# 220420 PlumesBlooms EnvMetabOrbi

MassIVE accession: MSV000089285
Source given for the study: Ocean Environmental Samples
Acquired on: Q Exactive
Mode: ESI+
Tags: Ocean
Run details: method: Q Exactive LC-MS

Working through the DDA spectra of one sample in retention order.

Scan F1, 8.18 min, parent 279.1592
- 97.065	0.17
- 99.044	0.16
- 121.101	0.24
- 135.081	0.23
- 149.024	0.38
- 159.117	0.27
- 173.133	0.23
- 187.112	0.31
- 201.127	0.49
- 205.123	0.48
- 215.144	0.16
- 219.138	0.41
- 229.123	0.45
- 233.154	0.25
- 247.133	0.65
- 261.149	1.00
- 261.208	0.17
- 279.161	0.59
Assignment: Ion formula C16H23O4+; adduct and structure open.
Fragment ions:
- 97.065: C6H9O+
- 99.044: C5H7O2+
- 121.101: C9H13+
- 135.081: C9H11O+
- 149.024: C8H5O3+
- 159.117: C12H15+
- 173.133: C13H17+
- 187.112: C13H15O+ (C3H8O3 lost)
- 201.127: C14H17O+ (C2H6O3 lost)
- 205.123: C13H17O2+ (C3H6O2 lost)
- 215.144: C15H19O+ (CH2O2 + H2O lost)
- 219.138: C14H19O2+ (C2H4O2 lost)
- 229.123: C15H17O2+ (CH6O2 lost)
- 233.154: C15H21O2+ (CH2O2 lost)
- 247.133: C15H19O3+ (CH4O lost)
- 261.149: C16H21O3+ (H2O lost)
- 279.161: C16H23O4+ precursor

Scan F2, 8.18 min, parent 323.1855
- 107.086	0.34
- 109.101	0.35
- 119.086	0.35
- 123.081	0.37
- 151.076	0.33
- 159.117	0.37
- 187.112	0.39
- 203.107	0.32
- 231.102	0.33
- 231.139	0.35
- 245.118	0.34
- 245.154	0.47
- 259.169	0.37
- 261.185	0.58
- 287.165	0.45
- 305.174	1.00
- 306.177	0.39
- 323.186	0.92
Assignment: Likely formula C18H26O5 ([M+H]+, ion C18H27O5+).
Fragment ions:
- 107.086: C8H11+
- 109.101: C8H13+
- 119.086: C9H11+
- 123.081: C8H11O+
- 151.076: C9H11O2+
- 159.117: C12H15+
- 187.112: C13H15O+
- 203.107: C13H15O2+
- 231.139: C15H19O2+ (C3H8O3 lost)
- 245.118: C15H17O3+ (C3H10O2 lost)
- 245.154: C16H21O2+ (C2H6O3 lost)
- 259.169: C17H23O2+ (CH2O2 + H2O lost)
- 261.185: C17H25O2+ (CH2O3 lost)
- 287.165: C18H23O3+ (2 H2O lost)
- 305.174: C18H25O4+ (H2O lost)
- 323.186: C18H27O5+ precursor
Candidates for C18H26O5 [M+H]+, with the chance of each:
- CC=CCC1C(=O)OC2OC3(C)CCC4C(C)CCC1C24OO3 (0.19)
- other (0.81)

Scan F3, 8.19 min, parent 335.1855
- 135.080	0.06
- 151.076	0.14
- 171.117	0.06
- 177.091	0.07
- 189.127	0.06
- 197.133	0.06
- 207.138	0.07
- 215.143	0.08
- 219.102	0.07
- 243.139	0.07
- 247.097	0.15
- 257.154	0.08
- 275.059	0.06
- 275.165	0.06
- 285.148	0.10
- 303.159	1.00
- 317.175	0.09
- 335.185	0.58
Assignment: Ion formula C19H27O5+; adduct and structure open.
Fragment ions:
- 135.080: C9H11O+
- 151.076: C9H11O2+
- 171.117: C13H15+
- 177.091: C11H13O2+
- 189.127: C13H17O+
- 197.133: C15H17+
- 207.138: C13H19O2+
- 215.143: C15H19O+
- 219.102: C13H15O3+
- 243.139: C16H19O2+ (C3H8O3 lost)
- 247.097: C14H15O4+ (C5H12O lost)
- 257.154: C17H21O2+ (C2H6O3 lost)
- 275.165: C17H23O3+ (C2H4O2 lost)
- 285.148: C18H21O3+ (CH6O2 lost)
- 303.159: C18H23O4+ (CH4O lost)
- 317.175: C19H25O4+ (H2O lost)
- 335.185: C19H27O5+ precursor

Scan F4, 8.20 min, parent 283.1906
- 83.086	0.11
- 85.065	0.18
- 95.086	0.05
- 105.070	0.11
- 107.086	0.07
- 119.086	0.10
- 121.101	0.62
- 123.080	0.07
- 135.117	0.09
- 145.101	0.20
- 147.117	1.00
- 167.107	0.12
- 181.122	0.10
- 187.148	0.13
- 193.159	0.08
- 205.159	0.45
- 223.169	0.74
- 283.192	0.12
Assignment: Likely formula C16H26O4 ([M+H]+, ion C16H27O4+).
Fragment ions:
- 83.086: C6H11+
- 85.065: C5H9O+
- 95.086: C7H11+
- 105.070: C8H9+
- 107.086: C8H11+
- 119.086: C9H11+
- 121.101: C9H13+
- 123.080: C8H11O+
- 135.117: C10H15+
- 145.101: C11H13+
- 147.117: C11H15+
- 167.107: C10H15O2+
- 181.122: C11H17O2+
- 187.148: C14H19+ (C2H8O4 lost)
- 193.159: C13H21O+ (C3H6O3 lost)
- 205.159: C14H21O+ (C2H6O3 lost)
- 223.169: C14H23O2+ (C2H4O2 lost)
- 283.192: C16H27O4+ precursor

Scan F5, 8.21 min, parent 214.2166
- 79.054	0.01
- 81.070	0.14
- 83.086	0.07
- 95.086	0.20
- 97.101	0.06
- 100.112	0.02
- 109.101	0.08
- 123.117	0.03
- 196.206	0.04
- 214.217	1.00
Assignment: Likely formula C13H27NO ([M+H]+, ion C13H28NO+).
Fragment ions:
- 79.054: C6H7+
- 81.070: C6H9+
- 83.086: C6H11+
- 95.086: C7H11+
- 97.101: C7H13+
- 100.112: C6H14N+
- 109.101: C8H13+
- 196.206: C13H26N+ (H2O lost)
- 214.217: C13H28NO+ precursor
Candidates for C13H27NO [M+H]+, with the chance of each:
- 2-aminotridec-4-en-1-ol, CCCCCCCCC=CCC(N)CO (0.23)
- 13-aminotridecan-2-one, CC(=O)CCCCCCCCCCCN (0.13)
- 11-(oxiran-2-yl)undecan-1-amine, NCCCCCCCCCCCC1CO1 (0.08)
- other (0.56)

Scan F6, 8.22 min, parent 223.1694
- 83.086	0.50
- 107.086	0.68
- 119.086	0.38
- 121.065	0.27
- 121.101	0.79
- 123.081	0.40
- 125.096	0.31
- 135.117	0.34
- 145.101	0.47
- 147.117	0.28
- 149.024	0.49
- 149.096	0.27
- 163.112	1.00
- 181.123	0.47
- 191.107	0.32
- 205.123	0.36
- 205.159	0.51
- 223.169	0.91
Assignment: Ion formula C14H23O2+; adduct and structure open.
Fragment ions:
- 83.086: C6H11+
- 107.086: C8H11+
- 119.086: C9H11+
- 121.065: C8H9O+
- 121.101: C9H13+
- 123.081: C8H11O+
- 125.096: C8H13O+ (C6H10O lost)
- 135.117: C10H15+ (C4H8O2 lost)
- 145.101: C11H13+ (C3H10O2 lost)
- 147.117: C11H15+ (C3H8O2 lost)
- 149.096: C10H13O+ (C4H10O lost)
- 163.112: C11H15O+ (C3H8O lost)
- 181.123: C11H17O2+ (C3H6 lost)
- 205.159: C14H21O+ (H2O lost)
- 223.169: C14H23O2+ precursor

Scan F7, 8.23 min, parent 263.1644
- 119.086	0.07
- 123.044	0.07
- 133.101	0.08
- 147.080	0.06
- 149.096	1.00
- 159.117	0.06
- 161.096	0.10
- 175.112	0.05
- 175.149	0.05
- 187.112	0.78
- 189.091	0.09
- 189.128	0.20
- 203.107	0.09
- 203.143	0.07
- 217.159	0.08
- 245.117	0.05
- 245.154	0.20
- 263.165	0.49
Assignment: Ion formula C16H23O3+; adduct and structure open.
Fragment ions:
- 119.086: C9H11+
- 123.044: C7H7O2+
- 133.101: C10H13+
- 147.080: C10H11O+
- 149.096: C10H13O+
- 159.117: C12H15+
- 161.096: C11H13O+
- 175.112: C12H15O+ (C4H8O2 lost)
- 175.149: C13H19+ (C3H4O3 lost)
- 187.112: C13H15O+ (C3H8O2 lost)
- 189.091: C12H13O2+ (C4H10O lost)
- 189.128: C13H17O+ (C3H6O2 lost)
- 203.107: C13H15O2+ (C3H8O lost)
- 203.143: C14H19O+ (C2H4O2 lost)
- 217.159: C15H21O+ (CH2O2 lost)
- 245.154: C16H21O2+ (H2O lost)
- 263.165: C16H23O3+ precursor

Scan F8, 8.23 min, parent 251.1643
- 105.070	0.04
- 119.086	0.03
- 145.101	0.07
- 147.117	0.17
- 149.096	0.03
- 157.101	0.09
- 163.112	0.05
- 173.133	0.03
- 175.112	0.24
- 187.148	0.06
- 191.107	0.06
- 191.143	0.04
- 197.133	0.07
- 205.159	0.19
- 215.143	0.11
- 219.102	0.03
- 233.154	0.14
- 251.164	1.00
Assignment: Likely formula C15H22O3 ([M+H]+, ion C15H23O3+).
Fragment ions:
- 105.070: C8H9+
- 119.086: C9H11+
- 145.101: C11H13+
- 147.117: C11H15+
- 149.096: C10H13O+
- 157.101: C12H13+ (C3H10O3 lost)
- 163.112: C11H15O+ (C4H8O2 lost)
- 173.133: C13H17+ (C2H6O3 lost)
- 175.112: C12H15O+ (C3H8O2 lost)
- 187.148: C14H19+ (CH2O2 + H2O lost)
- 191.107: C12H15O2+ (C3H8O lost)
- 191.143: C13H19O+ (C2H4O2 lost)
- 197.133: C15H17+ (3 H2O lost)
- 205.159: C14H21O+ (CH2O2 lost)
- 215.143: C15H19O+ (2 H2O lost)
- 233.154: C15H21O2+ (H2O lost)
- 251.164: C15H23O3+ precursor

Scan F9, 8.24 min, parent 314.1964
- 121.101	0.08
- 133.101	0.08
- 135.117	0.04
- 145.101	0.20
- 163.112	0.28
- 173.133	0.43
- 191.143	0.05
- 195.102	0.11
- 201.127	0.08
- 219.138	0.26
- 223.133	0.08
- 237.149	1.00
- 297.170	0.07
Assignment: Ion formula C16H28NO5+; adduct and structure open.
Fragment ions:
- 121.101: C9H13+
- 133.101: C10H13+
- 135.117: C10H15+
- 145.101: C11H13+
- 163.112: C11H15O+
- 173.133: C13H17+
- 191.143: C13H19O+
- 195.102: C11H15O3+
- 201.127: C14H17O+
- 219.138: C14H19O2+ (C2H9NO3 lost)
- 223.133: C13H19O3+ (C3H9NO2 lost)
- 237.149: C14H21O3+ (C2H7NO2 lost)
- 297.170: C16H25O5+ (NH3 lost)

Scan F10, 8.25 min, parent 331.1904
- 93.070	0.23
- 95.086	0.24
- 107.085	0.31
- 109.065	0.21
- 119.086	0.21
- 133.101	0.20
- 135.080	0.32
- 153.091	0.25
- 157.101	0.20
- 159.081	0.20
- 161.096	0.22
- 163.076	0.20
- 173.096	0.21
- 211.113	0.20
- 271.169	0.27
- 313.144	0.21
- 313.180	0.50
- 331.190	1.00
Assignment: Ion formula C20H27O4+; adduct and structure open.
Fragment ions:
- 93.070: C7H9+
- 95.086: C7H11+
- 107.085: C8H11+
- 109.065: C7H9O+
- 119.086: C9H11+
- 133.101: C10H13+
- 135.080: C9H11O+
- 153.091: C9H13O2+
- 157.101: C12H13+
- 159.081: C11H11O+
- 161.096: C11H13O+
- 163.076: C10H11O2+
- 173.096: C12H13O+
- 211.113: C15H15O+
- 271.169: C18H23O2+ (C2H4O2 lost)
- 313.180: C20H25O3+ (H2O lost)
- 331.190: C20H27O4+ precursor

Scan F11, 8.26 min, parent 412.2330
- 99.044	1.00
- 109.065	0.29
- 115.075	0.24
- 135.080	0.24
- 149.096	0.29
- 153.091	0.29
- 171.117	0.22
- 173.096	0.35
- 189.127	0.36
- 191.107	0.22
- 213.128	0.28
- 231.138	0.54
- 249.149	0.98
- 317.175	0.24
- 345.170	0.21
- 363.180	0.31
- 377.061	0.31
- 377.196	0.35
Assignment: Likely formula C21H30O7 ([M+NH4]+, ion C21H34NO7+).
Fragment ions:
- 99.044: C5H7O2+
- 109.065: C7H9O+
- 115.075: C6H11O2+
- 135.080: C9H11O+
- 149.096: C10H13O+
- 153.091: C9H13O2+
- 171.117: C13H15+
- 173.096: C12H13O+
- 189.127: C13H17O+
- 191.107: C12H15O2+
- 213.128: C15H17O+
- 231.138: C15H19O2+
- 249.149: C15H21O3+
- 317.175: C19H25O4+ (C2H9NO3 lost)
- 345.170: C20H25O5+ (CH9NO2 lost)
- 363.180: C20H27O6+ (CH7NO lost)
- 377.196: C21H29O6+ (H2O + NH3 lost)

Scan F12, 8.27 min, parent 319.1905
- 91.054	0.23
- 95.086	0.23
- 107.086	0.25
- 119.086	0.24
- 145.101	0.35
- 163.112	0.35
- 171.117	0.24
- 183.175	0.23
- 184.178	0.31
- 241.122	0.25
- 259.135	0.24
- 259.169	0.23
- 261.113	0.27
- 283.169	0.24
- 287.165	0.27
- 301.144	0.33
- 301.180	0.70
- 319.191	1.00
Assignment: Ion formula C19H27O4+; adduct and structure open.
Fragment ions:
- 91.054: C7H7+
- 95.086: C7H11+
- 107.086: C8H11+
- 119.086: C9H11+
- 145.101: C11H13+
- 163.112: C11H15O+
- 171.117: C13H15+
- 183.175: C12H23O+
- 241.122: C16H17O2+ (C3H10O2 lost)
- 259.169: C17H23O2+ (C2H4O2 lost)
- 261.113: C15H17O4+ (C4H10 lost)
- 283.169: C19H23O2+ (2 H2O lost)
- 287.165: C18H23O3+ (CH4O lost)
- 301.180: C19H25O3+ (H2O lost)
- 319.191: C19H27O4+ precursor
